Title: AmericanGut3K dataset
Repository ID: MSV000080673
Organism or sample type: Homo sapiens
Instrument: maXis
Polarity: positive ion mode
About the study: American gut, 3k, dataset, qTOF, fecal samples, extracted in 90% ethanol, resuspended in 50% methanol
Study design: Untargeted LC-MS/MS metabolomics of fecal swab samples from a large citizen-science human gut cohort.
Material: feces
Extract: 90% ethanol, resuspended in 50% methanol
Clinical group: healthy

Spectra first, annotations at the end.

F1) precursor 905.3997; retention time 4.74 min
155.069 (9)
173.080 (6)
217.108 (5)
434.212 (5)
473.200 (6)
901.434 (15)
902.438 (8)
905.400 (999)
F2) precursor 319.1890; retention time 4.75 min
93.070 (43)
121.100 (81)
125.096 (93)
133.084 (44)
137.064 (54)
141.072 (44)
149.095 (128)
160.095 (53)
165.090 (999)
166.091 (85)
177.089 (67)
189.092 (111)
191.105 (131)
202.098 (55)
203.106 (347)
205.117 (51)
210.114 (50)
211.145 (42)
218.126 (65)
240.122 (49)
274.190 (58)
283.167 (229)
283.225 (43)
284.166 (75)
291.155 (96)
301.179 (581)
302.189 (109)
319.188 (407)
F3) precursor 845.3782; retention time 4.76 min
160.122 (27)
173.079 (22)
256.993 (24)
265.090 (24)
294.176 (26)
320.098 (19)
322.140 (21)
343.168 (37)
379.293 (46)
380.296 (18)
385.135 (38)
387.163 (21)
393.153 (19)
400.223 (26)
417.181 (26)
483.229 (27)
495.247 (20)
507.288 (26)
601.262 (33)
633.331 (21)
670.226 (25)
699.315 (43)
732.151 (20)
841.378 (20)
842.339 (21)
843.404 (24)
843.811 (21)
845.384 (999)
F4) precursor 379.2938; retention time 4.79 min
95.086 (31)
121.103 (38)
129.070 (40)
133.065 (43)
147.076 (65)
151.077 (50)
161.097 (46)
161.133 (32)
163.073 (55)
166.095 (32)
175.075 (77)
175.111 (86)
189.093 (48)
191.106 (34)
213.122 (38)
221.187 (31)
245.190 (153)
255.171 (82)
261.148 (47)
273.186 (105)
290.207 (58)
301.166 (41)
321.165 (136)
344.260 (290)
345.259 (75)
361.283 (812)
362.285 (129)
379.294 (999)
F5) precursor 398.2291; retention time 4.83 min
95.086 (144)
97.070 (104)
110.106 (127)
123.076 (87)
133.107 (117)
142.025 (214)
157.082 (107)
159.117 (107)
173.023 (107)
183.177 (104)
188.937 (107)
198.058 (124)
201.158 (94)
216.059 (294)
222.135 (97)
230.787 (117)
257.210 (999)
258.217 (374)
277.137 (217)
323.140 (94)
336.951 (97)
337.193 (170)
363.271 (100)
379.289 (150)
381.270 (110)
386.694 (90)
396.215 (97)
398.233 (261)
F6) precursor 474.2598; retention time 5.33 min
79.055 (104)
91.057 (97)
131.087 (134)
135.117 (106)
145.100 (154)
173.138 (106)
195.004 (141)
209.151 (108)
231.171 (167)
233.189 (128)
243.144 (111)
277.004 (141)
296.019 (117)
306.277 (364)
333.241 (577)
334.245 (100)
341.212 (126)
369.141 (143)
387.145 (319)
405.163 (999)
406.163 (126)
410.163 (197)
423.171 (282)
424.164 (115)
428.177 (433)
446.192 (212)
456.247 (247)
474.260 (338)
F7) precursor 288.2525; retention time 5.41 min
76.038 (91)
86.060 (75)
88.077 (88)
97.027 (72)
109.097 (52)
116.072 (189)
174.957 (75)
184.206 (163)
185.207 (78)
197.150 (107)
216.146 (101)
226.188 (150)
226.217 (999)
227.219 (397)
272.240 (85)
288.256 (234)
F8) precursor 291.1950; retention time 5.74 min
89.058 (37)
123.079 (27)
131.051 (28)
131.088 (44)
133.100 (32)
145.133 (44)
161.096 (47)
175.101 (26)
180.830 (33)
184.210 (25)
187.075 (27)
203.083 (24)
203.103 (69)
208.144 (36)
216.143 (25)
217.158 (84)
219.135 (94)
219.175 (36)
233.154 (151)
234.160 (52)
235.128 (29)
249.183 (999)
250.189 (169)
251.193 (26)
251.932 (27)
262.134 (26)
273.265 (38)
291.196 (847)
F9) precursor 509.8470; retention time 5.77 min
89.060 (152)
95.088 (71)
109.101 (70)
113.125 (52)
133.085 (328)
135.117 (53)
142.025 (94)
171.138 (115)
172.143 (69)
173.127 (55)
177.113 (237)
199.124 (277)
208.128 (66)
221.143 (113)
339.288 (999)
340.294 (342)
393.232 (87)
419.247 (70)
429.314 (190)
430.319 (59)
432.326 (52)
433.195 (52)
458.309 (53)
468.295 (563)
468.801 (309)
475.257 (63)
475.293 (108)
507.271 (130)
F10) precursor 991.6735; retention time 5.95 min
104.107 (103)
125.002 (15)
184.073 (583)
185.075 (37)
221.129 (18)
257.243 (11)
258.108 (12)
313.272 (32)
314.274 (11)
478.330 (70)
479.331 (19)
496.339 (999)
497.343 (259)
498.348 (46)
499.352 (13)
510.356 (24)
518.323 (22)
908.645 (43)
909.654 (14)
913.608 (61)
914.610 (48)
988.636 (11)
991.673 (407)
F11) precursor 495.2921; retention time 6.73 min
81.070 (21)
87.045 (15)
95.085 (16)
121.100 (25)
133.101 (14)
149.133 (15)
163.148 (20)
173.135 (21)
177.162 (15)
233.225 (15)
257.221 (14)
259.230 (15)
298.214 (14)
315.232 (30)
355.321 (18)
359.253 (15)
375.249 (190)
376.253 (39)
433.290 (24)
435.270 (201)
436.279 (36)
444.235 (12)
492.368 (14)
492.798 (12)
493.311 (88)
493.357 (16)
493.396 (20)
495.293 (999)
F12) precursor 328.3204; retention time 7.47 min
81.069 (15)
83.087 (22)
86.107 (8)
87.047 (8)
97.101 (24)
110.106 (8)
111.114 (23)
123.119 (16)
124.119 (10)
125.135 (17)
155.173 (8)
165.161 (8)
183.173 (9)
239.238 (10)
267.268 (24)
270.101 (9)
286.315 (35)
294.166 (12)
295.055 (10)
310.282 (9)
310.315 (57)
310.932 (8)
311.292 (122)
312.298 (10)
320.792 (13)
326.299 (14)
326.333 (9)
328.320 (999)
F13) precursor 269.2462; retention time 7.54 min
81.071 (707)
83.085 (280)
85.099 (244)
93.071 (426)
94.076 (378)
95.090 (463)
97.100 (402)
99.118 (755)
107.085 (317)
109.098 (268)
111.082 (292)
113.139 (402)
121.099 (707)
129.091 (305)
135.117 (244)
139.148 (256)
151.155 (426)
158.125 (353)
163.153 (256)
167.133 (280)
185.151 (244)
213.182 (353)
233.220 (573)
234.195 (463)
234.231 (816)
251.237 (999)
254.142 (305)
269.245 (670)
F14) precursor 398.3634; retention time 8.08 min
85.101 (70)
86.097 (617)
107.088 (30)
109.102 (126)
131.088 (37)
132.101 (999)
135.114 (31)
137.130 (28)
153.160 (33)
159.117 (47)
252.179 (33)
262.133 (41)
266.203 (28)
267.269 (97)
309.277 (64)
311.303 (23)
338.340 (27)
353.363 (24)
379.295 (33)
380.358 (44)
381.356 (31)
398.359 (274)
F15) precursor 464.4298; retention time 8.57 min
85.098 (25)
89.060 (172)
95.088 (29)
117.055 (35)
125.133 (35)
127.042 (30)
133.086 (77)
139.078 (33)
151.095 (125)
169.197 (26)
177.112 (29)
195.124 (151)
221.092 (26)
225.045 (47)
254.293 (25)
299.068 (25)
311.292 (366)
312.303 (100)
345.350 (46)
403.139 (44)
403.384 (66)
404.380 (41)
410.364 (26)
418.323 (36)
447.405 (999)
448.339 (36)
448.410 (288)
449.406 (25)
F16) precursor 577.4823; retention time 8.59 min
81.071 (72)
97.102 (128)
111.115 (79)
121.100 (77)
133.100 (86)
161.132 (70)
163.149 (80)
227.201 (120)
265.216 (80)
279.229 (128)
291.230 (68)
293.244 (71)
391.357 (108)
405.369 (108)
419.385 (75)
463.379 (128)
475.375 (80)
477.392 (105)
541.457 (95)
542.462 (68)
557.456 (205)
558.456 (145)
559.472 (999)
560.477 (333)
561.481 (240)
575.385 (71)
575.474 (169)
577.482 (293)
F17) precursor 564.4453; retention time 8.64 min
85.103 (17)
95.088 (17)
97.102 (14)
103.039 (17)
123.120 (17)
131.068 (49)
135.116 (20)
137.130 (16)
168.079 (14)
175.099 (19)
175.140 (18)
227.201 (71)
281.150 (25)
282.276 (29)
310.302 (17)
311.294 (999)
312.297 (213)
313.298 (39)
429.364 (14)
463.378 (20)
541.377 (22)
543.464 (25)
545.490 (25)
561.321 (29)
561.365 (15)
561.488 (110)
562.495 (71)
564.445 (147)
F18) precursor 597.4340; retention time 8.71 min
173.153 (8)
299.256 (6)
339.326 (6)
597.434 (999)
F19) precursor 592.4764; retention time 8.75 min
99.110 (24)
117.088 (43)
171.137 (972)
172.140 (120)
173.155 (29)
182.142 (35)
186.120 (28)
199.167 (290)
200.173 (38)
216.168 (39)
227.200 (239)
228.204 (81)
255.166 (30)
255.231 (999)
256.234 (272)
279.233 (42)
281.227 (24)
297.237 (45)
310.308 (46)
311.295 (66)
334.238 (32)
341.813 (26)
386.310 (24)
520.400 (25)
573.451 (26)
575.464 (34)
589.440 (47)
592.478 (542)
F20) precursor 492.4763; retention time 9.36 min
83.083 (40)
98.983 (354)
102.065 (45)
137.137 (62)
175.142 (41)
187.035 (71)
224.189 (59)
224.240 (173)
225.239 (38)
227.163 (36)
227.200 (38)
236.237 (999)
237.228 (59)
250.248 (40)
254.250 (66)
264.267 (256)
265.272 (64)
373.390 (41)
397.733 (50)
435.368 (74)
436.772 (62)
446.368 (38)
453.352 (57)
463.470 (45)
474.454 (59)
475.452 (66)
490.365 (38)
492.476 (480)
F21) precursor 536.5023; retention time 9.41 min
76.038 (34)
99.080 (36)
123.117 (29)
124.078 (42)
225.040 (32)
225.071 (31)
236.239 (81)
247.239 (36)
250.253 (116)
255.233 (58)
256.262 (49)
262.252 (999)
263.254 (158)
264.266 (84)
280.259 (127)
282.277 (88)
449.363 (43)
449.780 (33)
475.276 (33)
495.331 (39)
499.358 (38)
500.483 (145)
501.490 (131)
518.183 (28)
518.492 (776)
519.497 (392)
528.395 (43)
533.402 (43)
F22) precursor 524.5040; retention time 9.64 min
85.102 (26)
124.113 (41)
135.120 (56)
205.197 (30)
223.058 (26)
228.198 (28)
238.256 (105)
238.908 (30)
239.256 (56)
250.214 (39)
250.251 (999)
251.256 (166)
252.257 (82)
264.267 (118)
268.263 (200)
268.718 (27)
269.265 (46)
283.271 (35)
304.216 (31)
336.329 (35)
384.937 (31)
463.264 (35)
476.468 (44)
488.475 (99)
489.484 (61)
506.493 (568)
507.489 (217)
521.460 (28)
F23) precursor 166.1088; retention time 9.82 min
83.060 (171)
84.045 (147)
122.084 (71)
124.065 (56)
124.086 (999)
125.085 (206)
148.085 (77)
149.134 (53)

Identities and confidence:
F1 (905.3997): Not annotated.
F2 (319.1890): Ion formula C19H27O4+; adduct and structure open.
Fragment ions: 93.070 C7H9+ | 121.100 C9H13+ | 125.096 C8H13O+ | 149.095 C10H13O+ | 165.090 C10H13O2+ | 177.089 C11H13O2+ | 189.092 C12H13O2+ | 191.105 C12H15O2+ | 203.106 C13H15O2+ | 283.167 C19H23O2+ (2 H2O lost) | 291.155 C17H23O4+ (C2H4 lost) | 301.179 C19H25O3+ (H2O lost) | 319.188 precursor
F3 (845.3782): No confident match or formula.
F4 (379.2938): Tentative composition C22H39N2O3+.
Fragment ions: 129.070 C10H9+ | 133.065 C9H9O+ | 147.076 C5H11N2O3+ | 161.097 C11H13O+ | 163.073 C10H11O2+ | 175.075 C11H11O2+ | 175.111 C12H15O+ | 191.106 C12H15O2+ | 213.122 C10H17N2O3+ | 245.190 C17H25O+ | 255.171 C13H23N2O3+ | 344.260 C22H34NO2+ (H2O + NH3 lost) | 361.283 C22H37N2O2+ (H2O lost) | 379.294 precursor
F5 (398.2291): LPE 12:0, C17H36NO7P, [M+H]+; lysophosphatidylethanolamine by its class-specific fragments.
Fragment ions: 95.086 C7H11+ | 142.025 C2H9NO4P+ | 159.117 C12H15+ | 257.210 C15H29O3+ | 398.233 precursor
F6 (474.2598): Fragments are those of a lysophosphatidylethanolamine. Mass fits LPE 18:4, C23H40NO7P, as [M+H]+. Double-bond position and branching are not determined.
Fragment ions: 79.055 C6H7+ | 131.087 C10H11+ | 135.117 C10H15+ | 145.100 C11H13+ | 195.004 C5H8O6P+ | 233.189 C16H25O+ | 306.277 C20H36NO+ | 333.241 C21H33O3+ | 456.247 C23H39NO6P+ (H2O lost) | 474.260 precursor
F7 (288.2525): C16H34NO3+; most likely C16H33NO3 as [M+H]+. No structure assigned. Class: Carboxylic acids and derivatives.
Fragment ions: 76.038 C2H6NO2+ | 86.060 C4H8NO+ | 88.077 C4H10NO+ | 97.027 C5H5O2+ | 116.072 C5H10NO2+ | 184.206 C12H26N+ | 226.217 C14H28NO+ (C2H6O2 lost) | 288.256 precursor
F8 (291.1950): Ion formula C18H27O3+; adduct and structure open.
Candidates, with the chance of each: COC(=O)CC(O)c1cc(C(C)(C)C)c(O)c(C(C)(C)C)c1 as [M+H-H2O]+ (0.08) | 1-(3,5-ditert-butyl-4-hydroxyphenyl)butane-1,3-dione, CC(=O)CC(=O)c1cc(C(C)(C)C)c(O)c(C(C)(C)C)c1 as [M+H]+ (0.05) | something else (0.87)
Fragment ions: 161.096 C11H13O+ | 217.158 C15H21O+ (C3H6O2 lost) | 233.154 C15H21O2+ (C3H6O lost) | 249.183 C16H25O2+ (C2H2O lost) | 291.196 precursor
F9 (509.8470): Unassigned.
F10 (991.6735): Ion formula C48H101N2O14P2+; adduct and structure open. Class: Glycerophospholipids.
Fragment ions: 104.107 C5H14NO+ | 184.073 C5H15NO4P+ | 991.673 precursor
F11 (495.2921): C25H44NaO8+; most likely C25H44O8 as [M+Na]+. No structure assigned. Class: Carboxylic acids and derivatives.
Fragment ions: 81.070 C6H9+ | 87.045 C4H7O2+ | 95.085 C7H11+ | 133.101 C10H13+ | 149.133 C11H17+ | 163.148 C12H19+ | 315.232 C19H32NaO2+ | 355.321 C22H43O3+ | 359.253 C21H36NaO3+ | 433.290 C24H42NaO5+ (CH2O3 lost) | 435.270 C23H40NaO6+ (C2H4O2 lost) | 495.293 precursor
F12 (328.3204): Ion formula C20H42NO2+; adduct and structure open.
Fragment ions: 81.069 C6H9+ | 83.087 C6H11+ | 97.101 C7H13+ | 183.173 C12H23O+ | 239.238 C16H31O+ (C4H11NO lost) | 267.268 C18H35O+ (C2H7NO lost) | 311.292 C20H39O2+ (NH3 lost) | 328.320 precursor
F13 (269.2462): Ion formula C17H33O2+; adduct and structure open.
Fragment ions: 81.071 C6H9+ | 83.085 C6H11+ | 93.071 C7H9+ | 97.100 C7H13+ | 99.118 C7H15+ | 107.085 C8H11+ | 111.082 C7H11O+ | 121.099 C9H13+ | 129.091 C7H13O2+ | 135.117 C10H15+ | 139.148 C10H19+ | 213.182 C13H25O2+ (C4H8 lost) | 251.237 C17H31O+ (H2O lost) | 269.245 precursor
F14 (398.3634): C24H48NO3+; most likely C24H47NO3 as [M+H]+. No structure assigned. Class: Carboxylic acids and derivatives.
Candidates for C24H47NO3 [M+H]+, with the chance of each: 4-methyl-2-(octadecanoylamino)pentanoic acid, CCCCCCCCCCCCCCCCCC(=O)NC(CC(C)C)C(=O)O (0.35) | 3-methyl-2-(octadecanoylamino)pentanoic acid, CCCCCCCCCCCCCCCCCC(=O)NC(C(=O)O)C(C)CC (0.05) | something else (0.60)
Fragment ions: 85.101 C6H13+ | 86.097 C5H12N+ | 109.102 C8H13+ | 132.101 C6H14NO2+ | 159.117 C12H15+ | 267.269 C18H35O+ | 309.277 C20H37O2+ (C4H11NO lost) | 398.359 precursor
F15 (464.4298): C26H58NO5+; most likely C26H54O5 as [M+NH4]+. No structure assigned.
Candidates for C26H54O5 [M+NH4]+, with the chance of each: 2-[2-[2-(2-octadecoxyethoxy)ethoxy]ethoxy]ethanol, CCCCCCCCCCCCCCCCCCOCCOCCOCCOCCO (0.41) | something else (0.59)
Fragment ions: 151.095 C6H15O4+ | 195.124 C8H19O5+ | 345.350 C25H45+ | 447.405 C26H55O5+ (NH3 lost)
F16 (577.4823): Tentative composition C36H65O5+.
Fragment ions: 81.071 C6H9+ | 97.102 C7H13+ | 111.115 C8H15+ | 121.100 C9H13+ | 133.100 C10H13+ | 161.132 C12H17+ | 163.149 C12H19+ | 227.201 C14H27O2+ | 265.216 C17H29O2+ | 279.229 C18H31O2+ | 291.230 C19H31O2+ | 293.244 C19H33O2+ | 391.357 C26H47O2+ | 405.369 C27H49O2+ | 419.385 C28H51O2+ | 463.379 C29H51O4+ | 475.375 C30H51O4+ | 477.392 C30H53O4+ | 541.457 C36H61O3+ (2 H2O lost) | 559.472 C36H63O4+ (H2O lost) | 577.482 precursor
F17 (564.4453): C30H62NO8+; most likely C30H58O8 as [M+NH4]+. No structure assigned. Class: Carboxylic acids and derivatives.
Candidates for C30H58O8 [M+NH4]+, with the chance of each: CCCCCCCCCCCCCCCCCC(=O)OCCOCCOCCOCCOCC(=O)OCC (in silico) (0.14) | CCCCCCCCCCCCCCCCCC(=O)OCCOCCOCCOCCOCCC(=O)OC (0.07) | something else (0.79)
Fragment ions: 227.201 C14H27O2+ | 311.294 C20H39O2+ | 564.445 precursor
F18 (597.4340): Ion formula C32H62NaO8+; adduct and structure open. Another ion of the same compound would help confirm this.
Fragment ions: 173.153 C10H21O2+ | 299.256 C18H35O3+ | 339.326 C22H43O2+ | 597.434 precursor
F19 (592.4764): C32H66NO8+; most likely C32H62O8 as [M+NH4]+. No structure assigned.
Candidates for C32H62O8 [M+NH4]+, with the chance of each: CCCCCCCCCCCCCC(=O)OCCOCCOCCOCCOCCOC(=O)CCCCCCC (in silico) (0.20) | CCCCCCCCCCCC(=O)OCCOCCOCCOCCOCCOC(=O)CCCCCCCCC (0.04) | something else (0.76)
Fragment ions: 171.137 C10H19O2+ | 199.167 C12H23O2+ | 227.200 C14H27O2+ | 255.231 C16H31O2+ | 279.233 C18H31O2+ | 310.308 C20H40NO+ | 311.295 C20H39O2+ | 592.478 precursor
F20 (492.4763): Ion formula C32H62NO2+; adduct and structure open. Class: Sphingolipids.
Fragment ions: 236.237 C16H30N+ | 254.250 C16H32NO+ | 264.267 C18H34N+ | 475.452 C32H59O2+ (NH3 lost) | 492.476 precursor
F21 (536.5023): Ion formula C34H66NO3+; adduct and structure open. Class: Sphingolipids.
Fragment ions: 236.239 C16H30N+ | 250.253 C17H32N+ | 255.233 C16H31O2+ | 256.262 C16H34NO+ | 262.252 C18H32N+ | 264.266 C18H34N+ | 282.277 C18H36NO+ | 500.483 C34H62NO+ (2 H2O lost) | 518.492 C34H64NO2+ (H2O lost)
F22 (524.5040): C33H66NO3+; most likely C33H65NO3 as [M+H]+. No structure assigned. Class: Sphingolipids.
Fragment ions: 124.113 C8H14N+ | 250.251 C17H32N+ | 264.267 C18H34N+ | 268.263 C17H34NO+ | 506.493 C33H64NO2+ (H2O lost)
F23 (166.1088): C7H12N5+; most likely C7H11N5 as [M+H]+. No structure assigned.
Candidates for C7H11N5 [M+H]+, with the chance of each: 2-(4,6-dimethylpyrimidin-2-yl)guanidine, Cc1cc(C)nc(N=C(N)N)n1 (0.21) | 2-(2,6-dimethylpyrimidin-4-yl)guanidine, Cc1cc(N=C(N)N)nc(C)n1 (0.08) | something else (0.71)
Fragment ions: 83.060 C4H7N2+ (C3H5N3 lost) | 124.086 C6H10N3+ (CH2N2 lost)
